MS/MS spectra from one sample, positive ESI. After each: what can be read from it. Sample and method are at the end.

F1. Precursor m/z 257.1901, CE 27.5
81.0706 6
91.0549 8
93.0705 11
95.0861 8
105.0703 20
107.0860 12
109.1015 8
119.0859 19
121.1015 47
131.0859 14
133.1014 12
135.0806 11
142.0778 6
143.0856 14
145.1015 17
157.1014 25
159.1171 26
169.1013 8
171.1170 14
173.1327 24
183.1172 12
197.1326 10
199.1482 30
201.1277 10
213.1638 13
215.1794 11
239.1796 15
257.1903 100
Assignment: The ion is C18H25O+. Class: Prenol lipids.
Assigned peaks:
- m/z 81.0706 C6H9+
- m/z 91.0549 C7H7+
- m/z 93.0705 C7H9+
- m/z 95.0861 C7H11+
- m/z 105.0703 C8H9+
- m/z 107.0860 C8H11+
- m/z 109.1015 C8H13+
- m/z 119.0859 C9H11+
- m/z 121.1015 C9H13+
- m/z 131.0859 C10H11+
- m/z 133.1014 C10H13+
- m/z 135.0806 C9H11O+
- m/z 142.0778 C11H10+•
- m/z 143.0856 C11H11+
- m/z 145.1015 C11H13+
- m/z 157.1014 C12H13+
- m/z 159.1171 C12H15+
- m/z 169.1013 C13H13+
- m/z 171.1170 C13H15+
- m/z 173.1327 C13H17+
- m/z 183.1172 C14H15+
- m/z 197.1326 C15H17+
- m/z 199.1482 C15H19+
- m/z 201.1277 C14H17O+
- m/z 213.1638 C16H21+
- m/z 215.1794 C16H23+
- m/z 239.1796 C18H23+
- m/z 257.1903 C18H25O+ precursor

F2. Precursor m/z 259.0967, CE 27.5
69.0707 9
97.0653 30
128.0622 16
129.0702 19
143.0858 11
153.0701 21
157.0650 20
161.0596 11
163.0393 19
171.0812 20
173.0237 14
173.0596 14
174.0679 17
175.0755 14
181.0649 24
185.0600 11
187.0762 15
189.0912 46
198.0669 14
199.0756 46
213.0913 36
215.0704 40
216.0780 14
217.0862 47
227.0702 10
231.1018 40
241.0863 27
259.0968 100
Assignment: The ion is C15H15O4+.
Assigned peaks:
- m/z 69.0707 C5H9+
- m/z 97.0653 C6H9O+
- m/z 128.0622 C10H8+•
- m/z 129.0702 C10H9+
- m/z 143.0858 C11H11+
- m/z 153.0701 C12H9+
- m/z 157.0650 C11H9O+
- m/z 161.0596 C10H9O2+
- m/z 163.0393 C9H7O3+
- m/z 171.0812 C12H11O+
- m/z 173.0596 C11H9O2+
- m/z 174.0679 C11H10O2+•
- m/z 175.0755 C11H11O2+
- m/z 181.0649 C13H9O+
- m/z 185.0600 C12H9O2+
- m/z 187.0762 C12H11O2+
- m/z 189.0912 C12H13O2+
- m/z 199.0756 C13H11O2+
- m/z 213.0913 C14H13O2+
- m/z 215.0704 C13H11O3+
- m/z 216.0780 C13H12O3+•
- m/z 217.0862 C13H13O3+
- m/z 227.0702 C14H11O3+
- m/z 231.1018 C14H15O3+
- m/z 241.0863 C15H13O3+
- m/z 259.0968 C15H15O4+ precursor

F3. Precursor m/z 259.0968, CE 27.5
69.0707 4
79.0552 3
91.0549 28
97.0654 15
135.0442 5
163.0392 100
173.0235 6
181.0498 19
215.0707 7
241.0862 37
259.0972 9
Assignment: The ion is C15H15O4+.
Assigned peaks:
- m/z 91.0549 C7H7+
- m/z 97.0654 C6H9O+
- m/z 135.0442 C8H7O2+
- m/z 163.0392 C9H7O3+
- m/z 181.0498 C9H9O4+
- m/z 215.0707 C13H11O3+
- m/z 241.0862 C15H13O3+
- m/z 259.0972 C15H15O4+ precursor

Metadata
Species named by the depositors: Rosa multiflora
MS platform: Q Exactive
Data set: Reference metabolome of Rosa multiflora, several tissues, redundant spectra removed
